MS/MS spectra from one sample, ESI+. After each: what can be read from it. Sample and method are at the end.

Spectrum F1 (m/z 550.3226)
89.059	9	C4H9O2+
91.054	2
133.085	10	C6H13O3+
163.075	100	C10H11O2+
299.173	6
300.180	22	C15H26NO5+
301.185	22
364.210	2
424.259	2
425.260	9
426.268	9	C19H40NO9+
Assignment: The ion is C26H48NO11+. Likely class: Benzene and substituted derivatives. Observed at 6.3 min.

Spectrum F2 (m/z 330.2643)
116.070	10	C5H10NO2+
270.242	99	C16H32NO2+ (loss of C2H4O2)
271.245	19
330.263	100	C18H36NO4+ precursor
Assignment: The ion is C18H36NO4+. Observed at 7.8 min.
Chance of each structure for C18H35NO4 [M+H]+: 3-[2-carboxyethyl(dodecyl)amino]propanoic acid, CCCCCCCCCCCCN(CCC(=O)O)CCC(=O)O (11%) | none of these (89%)

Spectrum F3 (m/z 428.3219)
69.069	6	C5H9+
73.064	4
85.101	43	C6H13+
87.044	3
89.059	100	C4H9O2+
97.064	2
107.069	6	C4H11O3+
115.075	12	C6H11O2+
117.091	7	C6H13O2+
129.127	13	C8H17O+
132.011	13
133.085	82	C6H13O3+
135.101	3
173.153	16	C10H21O2+
177.111	23	C8H17O4+
217.180	6	C12H25O3+
228.104	26
239.149	3
283.176	3
324.163	2
327.200	6	C14H31O8+
356.188	33
367.270	2
396.275	3
410.327	5
411.295	4
Assignment: C20H46NO8+; most likely C20H42O8 as [M+NH4]+. No structure assigned. Likely class: Organooxygen compounds. Observed at 7.3 min.
Chance of each structure for C20H42O8 [M+NH4]+: CCCCCCOCCOCCOCCOCCOCCOCCOCCO (47%) | CCC(C)CCOCCOCCOCCOCCOCCOCCOCCO (12%) | none of these (41%)

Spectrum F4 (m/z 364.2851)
115.073	4
121.099	2
135.114	3
136.061	28
147.114	3
149.130	3
161.130	4
163.145	3
175.146	3
193.120	4
207.137	3
219.137	5	C14H19O2+
221.151	3
233.153	6	C15H21O2+
235.170	2
247.169	5	C16H23O2+
248.165	2
253.193	4
255.210	38	C19H27+
264.159	2
283.241	19	C21H31+ (loss of CH7NO3)
300.195	3
301.251	11	C21H33O+ (loss of CH5NO2)
304.190	2
311.236	14	C22H31O+ (loss of 2 H2O + NH3)
318.206	18
329.246	100	C22H33O2+ (loss of H2O + NH3)
332.174	4
332.218	3
346.162	3
346.200	16
346.237	9
346.274	3
364.285	29	C22H38NO3+ precursor
Assignment: The ion is C22H38NO3+. Likely class: Steroids and steroid derivatives. Observed at 5.2 min.
Chance of each structure for C22H34O3 [M+NH4]+: CC1C(=O)OC2CC3C4CCC5CC(O)CCC5(C)C4CCC3(C)C21 (21%) | none of these (79%)

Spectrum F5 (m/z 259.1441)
122.060	2	C7H8NO+
138.091	1
189.102	3	C11H13N2O+ (loss of C4H6O)
203.118	1
214.122	2	C14H16NO+ (loss of CH3NO)
216.138	4	C14H18NO+ (loss of HNCO)
231.149	43	C14H19N2O+ (loss of CO)
232.152	5
242.117	1
259.144	100	C15H19N2O2+ precursor
Assignment: The ion is C15H19N2O2+. Observed at 6.5 min.

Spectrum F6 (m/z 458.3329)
73.064	4	C4H9O+
101.059	4	C5H9O2+
115.075	8	C6H11O2+
117.054	100	C5H9O3+
124.075	5
131.070	38	C6H11O3+
136.062	15
148.097	4
161.081	12	C7H13O4+
257.092	14
275.102	5
334.113	6
335.122	13
380.158	8
422.167	8
440.179	8
440.298	5
Assignment: The ion is C21H48NO9+. This ion alone may not settle the call. Observed at 5.2 min.

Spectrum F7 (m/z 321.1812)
122.060	5	C7H8NO+
138.091	12	C8H12NO+
140.107	7	C8H14NO+
150.055	35	C8H8NO2+
152.070	7	C8H10NO2+
164.070	9	C9H10NO2+
230.118	7
244.132	17	C15H18NO2+ (loss of C2H7NO2)
248.074	8
272.128	75	C16H18NO3+ (loss of CH7NO)
276.105	21
289.154	100	C16H21N2O3+ (loss of CH4O)
293.131	8
303.167	5
304.101	9
304.153	13	C17H22NO4+ (loss of NH3)
Assignment: C17H25N2O4+; most likely C17H24N2O4 as [M+H]+. No structure assigned. Observed at 5.9 min.

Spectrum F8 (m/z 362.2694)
109.101	4
115.075	3
149.132	2
163.148	10	C12H19+
171.116	2
241.194	2
253.194	11	C19H25+
254.198	3
255.210	4	C19H27+
271.241	3
281.226	32	C21H29+ (loss of CH7NO3)
282.229	7
299.236	100	C21H31O+ (loss of CH5NO2)
300.240	22
309.221	3
316.263	58	C21H34NO+ (loss of CH2O2)
317.266	13
327.231	42	C22H31O2+ (loss of H2O + NH3)
328.234	10
344.258	44	C22H34NO2+ (loss of H2O)
345.266	10
362.269	29	C22H36NO3+ precursor
Assignment: The ion is C22H36NO3+. Observed at 5.5 min.

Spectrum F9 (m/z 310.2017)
60.080	3
79.053	3
85.027	100
85.032	14
86.030	6
93.068	6
107.049	3
107.084	2
111.044	3
121.101	23	C9H13+
122.104	3
131.085	4
144.102	6	C7H14NO2+
149.096	14	C10H13O+
167.106	4	C10H15O2+
251.127	23	C14H19O4+ (loss of C3H9N)
252.131	5
310.202	80	C17H28NO4+ precursor
Assignment: acylcarnitine; CAR 10:3; C17H27NO4; [M+H]+. Observed at 5.5 min.

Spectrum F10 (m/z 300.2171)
85.028	100	C4H5O2+
111.117	22	C8H15+
139.111	72	C9H15O+
241.143	75	C13H21O4+ (loss of C3H9N)
Assignment: The ion is C16H30NO4+. Likely class: Fatty Acyls. Observed at 5.3 min.

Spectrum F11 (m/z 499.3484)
57.033	32	C3H5O+
59.049	48	C3H7O+
73.028	14	C3H5O2+
75.044	54	C3H7O2+
91.038	10	C3H7O3+
97.064	21	C6H9O+
99.080	19	C6H11O+
100.913	5
113.059	19	C6H9O2+
115.075	100	C6H11O2+
117.091	38	C6H13O2+
126.990	5
133.085	86	C6H13O3+
156.076	8
158.117	23
159.120	11
173.117	51	C9H17O3+
191.127	19	C9H19O4+
207.232	5
249.168	6	C12H25O5+
260.281	5
263.772	6
468.834	5
Assignment: C24H51O10+; most likely C24H50O10 as [M+H]+. No structure assigned. Observed at 5.8 min.

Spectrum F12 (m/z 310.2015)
60.080	3
79.054	3
81.070	2
85.028	100	C4H5O2+
93.069	6	C7H9+
107.048	3
107.085	4
111.043	2
121.101	23	C9H13+
131.085	3
144.102	5	C7H14NO2+
149.096	15	C10H13O+
157.049	8	C7H9O4+
167.106	5	C10H15O2+
212.118	2
251.127	28	C14H19O4+ (loss of C3H9N)
264.171	10	C16H24O3+•
278.137	5
278.172	3
292.122	6
292.157	2
292.191	3
292.225	4
310.201	92	C17H28NO4+ precursor
Assignment: Lipid: CAR 10:3 (C17H27NO4, [M+H]+). Observed at 5.4 min.

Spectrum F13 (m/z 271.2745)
240.232	100	C15H30NO+ (loss of CH5N)
241.235	13
254.247	14	C16H32NO+ (loss of NH3)
255.251	2
271.274	38	C16H35N2O+ precursor
Assignment: C16H35N2O+; most likely C16H34N2O as [M+H]+. No structure assigned. Observed at 7.4 min.
Chance of each structure for C16H34N2O [M+H]+: N-[3-(methylamino)propyl]dodecanamide, CCCCCCCCCCCC(=O)NCCCNC (30%) | N-(3-aminopropyl)-N-methyldodecanamide, CCCCCCCCCCCC(=O)N(C)CCCN (7%) | none of these (63%)

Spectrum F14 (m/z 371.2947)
121.101	3	C9H13+
133.101	3	C10H13+
159.116	3	C12H15+
201.163	3	C15H21+
215.178	5	C16H23+
275.198	4
339.267	5	C24H35O+ (loss of CH4O)
371.295	100	C25H39O2+ precursor
Assignment: The ion is C25H39O2+. Observed at 7.9 min.

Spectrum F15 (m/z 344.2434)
99.043	2
112.075	8	C6H10NO+
115.075	7	C6H11O2+
144.101	100	C7H14NO2+
326.267	6
344.240	15	C18H34NO5+ precursor
Assignment: The ion is C18H34NO5+. Observed at 5.4 min.

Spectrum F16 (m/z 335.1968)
108.080	10	C7H10N+
126.091	13	C7H12NO+
150.091	23	C9H12NO+
151.094	2
178.086	30	C10H12NO2+
179.089	3
182.117	100	C10H16NO2+
183.120	10
210.112	14	C11H16NO3+
233.164	2
261.159	4	C15H21N2O2+ (loss of C3H6O2)
275.175	19	C16H23N2O2+ (loss of C2H4O2)
276.178	4
285.159	2
303.169	11	C17H23N2O3+ (loss of CH4O)
304.172	2
307.201	3
317.185	2
335.194	3	C18H27N2O4+ precursor
Assignment: C18H27N2O4+; most likely C18H26N2O4 as [M+H]+. No structure assigned. Observed at 6.3 min.

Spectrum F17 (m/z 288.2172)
102.055	4
104.070	5	C4H10NO2+
115.074	9	C6H11O2+
116.070	7	C5H10NO2+
130.086	5	C6H12NO2+
176.091	6	C7H14NO4+
214.179	100	C12H24NO2+ (loss of C3H6O2)
228.195	28	C13H26NO2+ (loss of C2H4O2)
261.159	5
270.242	18
279.022	4
288.218	68	C15H30NO4+ precursor
Assignment: The ion is C15H30NO4+. Observed at 5.1 min.

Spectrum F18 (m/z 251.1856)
55.054	2	C4H7+
57.070	3	C4H9+ (*CCCC)
73.064	2	C4H9O+ (*OCCCC)
83.085	5	C6H11+
89.059	100	C4H9O2+ (*CCOCCO)
101.096	14	C6H13O+ (*CCOCCCC)
107.070	10	C4H11O3+ (*OCCOCCO)
133.086	41	C6H13O3+ (*CCOCCOCCO)
145.122	14	C8H17O2+ (*CCOCCOCCCC)
151.096	5	C6H15O4+ (*OCCOCCOCCO)
177.112	6	C8H17O4+ (*CCOCCOCCOCCO)
195.122	12	C8H19O5+ (*OCCOCCOCCOCCO)
206.081	2
224.091	3
251.185	8	C12H27O5+ precursor
Assignment: Putatively Tetraethyleneglycol monobutyl ether (C12H26O5, [M+H]+): CCCCOCCOCCOCCOCCO. Observed at 5.1 min.

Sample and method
Source given for the study: environmental samples
Acquired on: LTQ Orbitrap Elite
Study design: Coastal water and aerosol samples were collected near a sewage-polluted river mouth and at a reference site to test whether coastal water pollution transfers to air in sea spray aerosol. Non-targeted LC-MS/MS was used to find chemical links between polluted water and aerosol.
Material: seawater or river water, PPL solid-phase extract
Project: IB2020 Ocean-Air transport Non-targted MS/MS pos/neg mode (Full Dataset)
